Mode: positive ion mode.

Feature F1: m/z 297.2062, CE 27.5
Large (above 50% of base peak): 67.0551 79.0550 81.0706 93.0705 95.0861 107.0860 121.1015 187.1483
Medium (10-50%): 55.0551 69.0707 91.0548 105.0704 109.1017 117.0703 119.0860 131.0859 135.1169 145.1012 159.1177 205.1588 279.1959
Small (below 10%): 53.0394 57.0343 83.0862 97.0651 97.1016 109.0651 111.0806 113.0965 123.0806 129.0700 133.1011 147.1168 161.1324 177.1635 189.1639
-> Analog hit: MG 18:3 | [M+H]+ | delta -56.0626 | -C4H8. Formula C17H28O4, [M+H]+. Suggests C4H8 fewer (shorter chain). The formula is firmer than the structure.
Peaks:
- 53.0394: C4H5+
- 55.0551: C4H7+
- 57.0343: C3H5O+
- 67.0551: C5H7+
- 69.0707: C5H9+
- 79.0550: C6H7+
- 81.0706: C6H9+
- 83.0862: C6H11+
- 91.0548: C7H7+
- 93.0705: C7H9+
- 95.0861: C7H11+
- 97.1016: C7H13+
- 105.0704: C8H9+
- 107.0860: C8H11+
- 109.1017: C8H13+
- 111.0806: C7H11O+
- 117.0703: C9H9+
- 119.0860: C9H11+
- 121.1015: C9H13+
- 131.0859: C10H11+
- 133.1011: C10H13+
- 135.1169: C10H15+
- 145.1012: C11H13+
- 147.1168: C11H15+
- 159.1177: C12H15+
- 161.1324: C12H17+
- 177.1635: C13H21+
- 187.1483: C14H19+
- 205.1588: C14H21O+

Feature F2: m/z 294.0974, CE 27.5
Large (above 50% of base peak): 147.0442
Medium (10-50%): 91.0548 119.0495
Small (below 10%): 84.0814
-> The ion is C14H16NO6+.
Peaks:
- 84.0814: C5H10N+
- 91.0548: C7H7+
- 119.0495: C8H7O+
- 147.0442: C9H7O2+

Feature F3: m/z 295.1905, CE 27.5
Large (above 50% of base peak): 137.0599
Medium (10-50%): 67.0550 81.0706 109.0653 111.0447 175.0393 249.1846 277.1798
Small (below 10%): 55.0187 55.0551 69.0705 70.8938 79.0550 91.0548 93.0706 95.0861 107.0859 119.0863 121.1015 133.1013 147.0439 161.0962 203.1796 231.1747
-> The ion is C17H27O4+.
Peaks:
- 55.0187: C3H3O+
- 55.0551: C4H7+
- 67.0550: C5H7+
- 69.0705: C5H9+
- 79.0550: C6H7+
- 81.0706: C6H9+
- 91.0548: C7H7+
- 93.0706: C7H9+
- 95.0861: C7H11+
- 107.0859: C8H11+
- 109.0653: C7H9O+
- 111.0447: C6H7O2+
- 119.0863: C9H11+
- 121.1015: C9H13+
- 133.1013: C10H13+
- 137.0599: C8H9O2+
- 147.0439: C9H7O2+
- 161.0962: C11H13O+
- 203.1796: C15H23+
- 231.1747: C16H23O+
- 249.1846: C16H25O2+
- 277.1798: C17H25O3+

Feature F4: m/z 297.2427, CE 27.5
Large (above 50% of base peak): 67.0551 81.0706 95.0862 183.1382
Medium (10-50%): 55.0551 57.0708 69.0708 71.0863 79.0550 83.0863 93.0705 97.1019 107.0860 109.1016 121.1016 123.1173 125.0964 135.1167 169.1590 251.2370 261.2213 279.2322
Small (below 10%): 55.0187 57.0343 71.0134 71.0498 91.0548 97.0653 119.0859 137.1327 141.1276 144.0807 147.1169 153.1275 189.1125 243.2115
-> The ion is C18H33O3+.
Peaks:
- 55.0187: C3H3O+
- 55.0551: C4H7+
- 57.0343: C3H5O+
- 57.0708: C4H9+
- 67.0551: C5H7+
- 69.0708: C5H9+
- 71.0134: C3H3O2+
- 71.0498: C4H7O+
- 71.0863: C5H11+
- 79.0550: C6H7+
- 81.0706: C6H9+
- 83.0863: C6H11+
- 91.0548: C7H7+
- 93.0705: C7H9+
- 95.0862: C7H11+
- 97.0653: C6H9O+
- 97.1019: C7H13+
- 107.0860: C8H11+
- 109.1016: C8H13+
- 119.0859: C9H11+
- 121.1016: C9H13+
- 123.1173: C9H15+
- 125.0964: C8H13O+
- 135.1167: C10H15+
- 137.1327: C10H17+
- 141.1276: C9H17O+
- 147.1169: C11H15+
- 153.1275: C10H17O+
- 169.1590: C11H21O+
- 183.1382: C11H19O2+
- 243.2115: C18H27+
- 251.2370: C17H31O+
- 261.2213: C18H29O+
- 279.2322: C18H31O2+

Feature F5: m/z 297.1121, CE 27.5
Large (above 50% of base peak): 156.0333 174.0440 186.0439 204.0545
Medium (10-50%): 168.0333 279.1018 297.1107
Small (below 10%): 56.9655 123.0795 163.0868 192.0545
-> No annotation.

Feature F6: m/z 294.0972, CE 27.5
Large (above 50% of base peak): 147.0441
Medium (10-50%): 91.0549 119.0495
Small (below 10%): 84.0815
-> The ion is C14H16NO6+. Class: Cinnamic acids and derivatives.
Peaks:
- 84.0815: C5H10N+
- 91.0549: C7H7+
- 119.0495: C8H7O+
- 147.0441: C9H7O2+

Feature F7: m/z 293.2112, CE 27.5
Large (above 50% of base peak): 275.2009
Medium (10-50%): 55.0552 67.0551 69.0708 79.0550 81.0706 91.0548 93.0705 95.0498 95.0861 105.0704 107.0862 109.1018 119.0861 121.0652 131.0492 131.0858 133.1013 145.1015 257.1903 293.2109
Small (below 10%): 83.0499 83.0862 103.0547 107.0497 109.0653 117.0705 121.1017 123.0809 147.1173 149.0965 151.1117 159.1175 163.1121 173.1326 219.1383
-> Likely formula C18H28O3 ([M+H]+, ion C18H29O3+). Class: Fatty Acyls.
Peaks:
- 55.0552: C4H7+
- 67.0551: C5H7+
- 69.0708: C5H9+
- 79.0550: C6H7+
- 81.0706: C6H9+
- 83.0499: C5H7O+
- 83.0862: C6H11+
- 91.0548: C7H7+
- 93.0705: C7H9+
- 95.0498: C6H7O+
- 95.0861: C7H11+
- 103.0547: C8H7+
- 105.0704: C8H9+
- 107.0497: C7H7O+
- 107.0862: C8H11+
- 109.0653: C7H9O+
- 109.1018: C8H13+
- 117.0705: C9H9+
- 119.0861: C9H11+
- 121.0652: C8H9O+
- 121.1017: C9H13+
- 123.0809: C8H11O+
- 131.0492: C9H7O+
- 131.0858: C10H11+
- 133.1013: C10H13+
- 145.1015: C11H13+
- 147.1173: C11H15+
- 149.0965: C10H13O+
- 151.1117: C10H15O+
- 159.1175: C12H15+
- 163.1121: C11H15O+
- 173.1326: C13H17+
- 219.1383: C14H19O2+
- 257.1903: C18H25O+
- 275.2009: C18H27O2+
- 293.2109: C18H29O3+ (precursor)

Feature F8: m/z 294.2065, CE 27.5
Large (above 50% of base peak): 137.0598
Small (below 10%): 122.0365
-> The ion is C17H28NO3+.
Peaks:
- 137.0598: C8H9O2+

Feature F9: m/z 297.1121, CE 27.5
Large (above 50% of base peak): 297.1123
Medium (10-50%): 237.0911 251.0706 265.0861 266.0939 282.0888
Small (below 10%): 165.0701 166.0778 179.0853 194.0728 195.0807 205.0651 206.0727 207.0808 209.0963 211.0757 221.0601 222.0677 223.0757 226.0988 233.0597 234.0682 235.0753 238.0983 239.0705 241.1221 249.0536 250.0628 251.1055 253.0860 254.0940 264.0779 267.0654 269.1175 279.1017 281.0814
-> The ion is C18H17O4+.
Peaks:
- 165.0701: C13H9+
- 179.0853: C14H11+
- 194.0728: C14H10O+•
- 195.0807: C14H11O+
- 205.0651: C15H9O+
- 207.0808: C15H11O+
- 209.0963: C15H13O+
- 211.0757: C14H11O2+
- 221.0601: C15H9O2+
- 222.0677: C15H10O2+•
- 223.0757: C15H11O2+
- 233.0597: C16H9O2+
- 235.0753: C16H11O2+
- 237.0911: C16H13O2+
- 239.0705: C15H11O3+
- 241.1221: C16H17O2+
- 250.0628: C16H10O3+•
- 251.0706: C16H11O3+
- 253.0860: C16H13O3+
- 254.0940: C16H14O3+•
- 265.0861: C17H13O3+
- 266.0939: C17H14O3+•
- 267.0654: C16H11O4+
- 269.1175: C17H17O3+
- 279.1017: C18H15O3+
- 281.0814: C17H13O4+
- 282.0888: C17H14O4+•
- 297.1123: C18H17O4+ (precursor)

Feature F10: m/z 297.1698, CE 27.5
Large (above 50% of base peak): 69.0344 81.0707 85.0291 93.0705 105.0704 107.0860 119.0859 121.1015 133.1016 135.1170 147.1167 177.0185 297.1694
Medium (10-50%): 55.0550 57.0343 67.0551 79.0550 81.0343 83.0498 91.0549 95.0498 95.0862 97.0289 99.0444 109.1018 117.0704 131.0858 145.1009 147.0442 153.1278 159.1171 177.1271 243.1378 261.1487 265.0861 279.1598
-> The ion is C16H25O5+.
Peaks:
- 55.0550: C4H7+
- 57.0343: C3H5O+
- 67.0551: C5H7+
- 69.0344: C4H5O+
- 79.0550: C6H7+
- 81.0343: C5H5O+
- 81.0707: C6H9+
- 83.0498: C5H7O+
- 85.0291: C4H5O2+
- 91.0549: C7H7+
- 93.0705: C7H9+
- 95.0498: C6H7O+
- 95.0862: C7H11+
- 97.0289: C5H5O2+
- 99.0444: C5H7O2+
- 105.0704: C8H9+
- 107.0860: C8H11+
- 109.1018: C8H13+
- 117.0704: C9H9+
- 119.0859: C9H11+
- 121.1015: C9H13+
- 131.0858: C10H11+
- 133.1016: C10H13+
- 135.1170: C10H15+
- 145.1009: C11H13+
- 147.0442: C9H7O2+
- 147.1167: C11H15+
- 153.1278: C10H17O+
- 159.1171: C12H15+
- 177.1271: C12H17O+
- 243.1378: C16H19O2+
- 261.1487: C16H21O3+
- 279.1598: C16H23O4+
- 297.1694: C16H25O5+ (precursor)

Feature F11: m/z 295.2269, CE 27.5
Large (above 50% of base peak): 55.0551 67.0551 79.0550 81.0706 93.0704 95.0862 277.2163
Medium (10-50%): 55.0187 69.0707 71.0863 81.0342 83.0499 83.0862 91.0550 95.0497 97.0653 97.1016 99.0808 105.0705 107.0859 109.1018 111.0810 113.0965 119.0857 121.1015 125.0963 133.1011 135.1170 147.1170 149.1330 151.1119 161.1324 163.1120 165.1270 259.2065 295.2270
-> The ion is C18H31O3+.
Peaks:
- 55.0187: C3H3O+
- 55.0551: C4H7+
- 67.0551: C5H7+
- 69.0707: C5H9+
- 71.0863: C5H11+
- 79.0550: C6H7+
- 81.0342: C5H5O+
- 81.0706: C6H9+
- 83.0499: C5H7O+
- 83.0862: C6H11+
- 91.0550: C7H7+
- 93.0704: C7H9+
- 95.0497: C6H7O+
- 95.0862: C7H11+
- 97.0653: C6H9O+
- 97.1016: C7H13+
- 99.0808: C6H11O+
- 105.0705: C8H9+
- 107.0859: C8H11+
- 109.1018: C8H13+
- 111.0810: C7H11O+
- 113.0965: C7H13O+
- 119.0857: C9H11+
- 121.1015: C9H13+
- 125.0963: C8H13O+
- 133.1011: C10H13+
- 135.1170: C10H15+
- 147.1170: C11H15+
- 149.1330: C11H17+
- 151.1119: C10H15O+
- 161.1324: C12H17+
- 163.1120: C11H15O+
- 165.1270: C11H17O+
- 259.2065: C18H27O+
- 277.2163: C18H29O2+
- 295.2270: C18H31O3+ (precursor)

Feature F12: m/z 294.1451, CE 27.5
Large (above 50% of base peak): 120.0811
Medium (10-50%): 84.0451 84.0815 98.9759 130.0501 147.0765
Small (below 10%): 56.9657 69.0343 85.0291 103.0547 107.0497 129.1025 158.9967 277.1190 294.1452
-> C14H19N3O4, [M+H]+: Phe-Gln or an isomer (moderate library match). NC(=O)CCC(NC(=O)C(N)Cc1ccccc1)C(=O)O.
Peaks:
- 84.0451: C4H6NO+
- 84.0815: C5H10N+
- 120.0811: C8H10N+
- 129.1025: C6H13N2O+
- 130.0501: C5H8NO3+
- 147.0765: C5H11N2O3+
- 277.1190: C14H17N2O4+
- 294.1452: C14H20N3O4+ (precursor)

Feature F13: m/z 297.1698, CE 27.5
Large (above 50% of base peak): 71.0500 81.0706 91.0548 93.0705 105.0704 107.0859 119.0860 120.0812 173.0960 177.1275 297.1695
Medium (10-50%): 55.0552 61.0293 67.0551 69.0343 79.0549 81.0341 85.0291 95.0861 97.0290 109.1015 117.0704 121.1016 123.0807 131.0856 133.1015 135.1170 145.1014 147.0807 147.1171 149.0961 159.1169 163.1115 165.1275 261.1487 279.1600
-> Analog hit: Dihydroartemisinin | CC1CCC2C(C)C(O)OC3OC4(C)CCC1C32OO4 | [M+H-H2O]+ | delta +30.0106 | +CH2O. Ion formula C16H25O5+. The formula is firmer than the structure.
Peaks:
- 55.0552: C4H7+
- 67.0551: C5H7+
- 71.0500: C4H7O+
- 79.0549: C6H7+
- 81.0706: C6H9+
- 91.0548: C7H7+
- 93.0705: C7H9+
- 95.0861: C7H11+
- 105.0704: C8H9+
- 107.0859: C8H11+
- 117.0704: C9H9+
- 119.0860: C9H11+
- 121.1016: C9H13+
- 123.0807: C8H11O+
- 131.0856: C10H11+
- 133.1015: C10H13+
- 135.1170: C10H15+
- 145.1014: C11H13+
- 147.0807: C10H11O+
- 147.1171: C11H15+
- 149.0961: C10H13O+
- 163.1115: C11H15O+
- 165.1275: C11H17O+
- 177.1275: C12H17O+
- 261.1487: C16H21O3+
- 279.1600: C16H23O4+
- 297.1695: C16H25O5+ (precursor)

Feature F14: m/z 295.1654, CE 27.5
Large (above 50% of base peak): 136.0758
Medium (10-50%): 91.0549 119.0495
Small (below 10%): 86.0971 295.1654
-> H-Tyr-Leu-OH, CC(C)CC(NC(=O)C(N)Cc1ccc(O)cc1)C(=O)O or a close isomer (C15H22N2O4, [M+H]+). Class: Carboxylic acids and derivatives.
Peaks:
- 86.0971: C5H12N+
- 91.0549: C7H7+
- 119.0495: C8H7O+
- 136.0758: C8H10NO+
- 295.1654: C15H23N2O4+ (precursor)
Chance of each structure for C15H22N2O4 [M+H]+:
- H-Tyr-Leu-OH, CC(C)CC(NC(=O)C(N)Cc1ccc(O)cc1)C(=O)O: 0.40
- H-Tyr-Ile-OH, CCC(C)C(NC(=O)C(N)Cc1ccc(O)cc1)C(=O)O: 0.09
- other: 0.51

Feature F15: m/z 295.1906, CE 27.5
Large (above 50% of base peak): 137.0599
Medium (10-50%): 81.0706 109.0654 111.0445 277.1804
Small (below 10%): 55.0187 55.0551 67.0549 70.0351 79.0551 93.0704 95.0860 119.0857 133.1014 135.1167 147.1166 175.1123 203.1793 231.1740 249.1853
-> Likely formula C17H26O4 ([M+H]+, ion C17H27O4+).
Peaks:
- 55.0187: C3H3O+
- 55.0551: C4H7+
- 67.0549: C5H7+
- 79.0551: C6H7+
- 81.0706: C6H9+
- 93.0704: C7H9+
- 95.0860: C7H11+
- 109.0654: C7H9O+
- 111.0445: C6H7O2+
- 119.0857: C9H11+
- 133.1014: C10H13+
- 135.1167: C10H15+
- 137.0599: C8H9O2+
- 147.1166: C11H15+
- 175.1123: C12H15O+
- 203.1793: C15H23+
- 231.1740: C16H23O+
- 249.1853: C16H25O2+
- 277.1804: C17H25O3+

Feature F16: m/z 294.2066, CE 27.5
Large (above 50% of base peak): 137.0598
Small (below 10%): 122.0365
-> The ion is C17H28NO3+. Class: Phenols.
Peaks:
- 137.0598: C8H9O2+

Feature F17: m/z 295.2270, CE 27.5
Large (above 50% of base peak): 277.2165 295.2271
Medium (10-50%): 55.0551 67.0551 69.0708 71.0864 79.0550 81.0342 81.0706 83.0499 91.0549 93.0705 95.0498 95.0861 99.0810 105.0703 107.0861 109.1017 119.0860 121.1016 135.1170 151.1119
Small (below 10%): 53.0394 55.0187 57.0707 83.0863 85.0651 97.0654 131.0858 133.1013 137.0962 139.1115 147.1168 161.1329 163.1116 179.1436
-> The ion is C18H31O3+.
Peaks:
- 53.0394: C4H5+
- 55.0187: C3H3O+
- 55.0551: C4H7+
- 57.0707: C4H9+
- 67.0551: C5H7+
- 69.0708: C5H9+
- 71.0864: C5H11+
- 79.0550: C6H7+
- 81.0342: C5H5O+
- 81.0706: C6H9+
- 83.0499: C5H7O+
- 83.0863: C6H11+
- 85.0651: C5H9O+
- 91.0549: C7H7+
- 93.0705: C7H9+
- 95.0498: C6H7O+
- 95.0861: C7H11+
- 97.0654: C6H9O+
- 99.0810: C6H11O+
- 105.0703: C8H9+
- 107.0861: C8H11+
- 109.1017: C8H13+
- 119.0860: C9H11+
- 121.1016: C9H13+
- 131.0858: C10H11+
- 133.1013: C10H13+
- 135.1170: C10H15+
- 137.0962: C9H13O+
- 139.1115: C9H15O+
- 147.1168: C11H15+
- 151.1119: C10H15O+
- 161.1329: C12H17+
- 163.1116: C11H15O+
- 179.1436: C12H19O+
- 277.2165: C18H29O2+
- 295.2271: C18H31O3+ (precursor)

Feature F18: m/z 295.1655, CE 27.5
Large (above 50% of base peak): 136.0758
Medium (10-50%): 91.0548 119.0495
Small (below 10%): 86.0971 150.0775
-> H-Tyr-Leu-OH, CC(C)CC(NC(=O)C(N)Cc1ccc(O)cc1)C(=O)O or a close isomer (C15H22N2O4, [M+H]+). Class: Carboxylic acids and derivatives.
Peaks:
- 86.0971: C5H12N+
- 91.0548: C7H7+
- 119.0495: C8H7O+
- 136.0758: C8H10NO+
Chance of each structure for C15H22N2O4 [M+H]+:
- H-Tyr-Leu-OH, CC(C)CC(NC(=O)C(N)Cc1ccc(O)cc1)C(=O)O: 0.40
- H-Tyr-Ile-OH, CCC(C)C(NC(=O)C(N)Cc1ccc(O)cc1)C(=O)O: 0.09
- other: 0.51

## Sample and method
Source given for the study: Arundina graminifolia
Acquired on: Q Exactive
Project: Reference metabolome of Arundina graminifolia, several tissues, redundant spectra removed
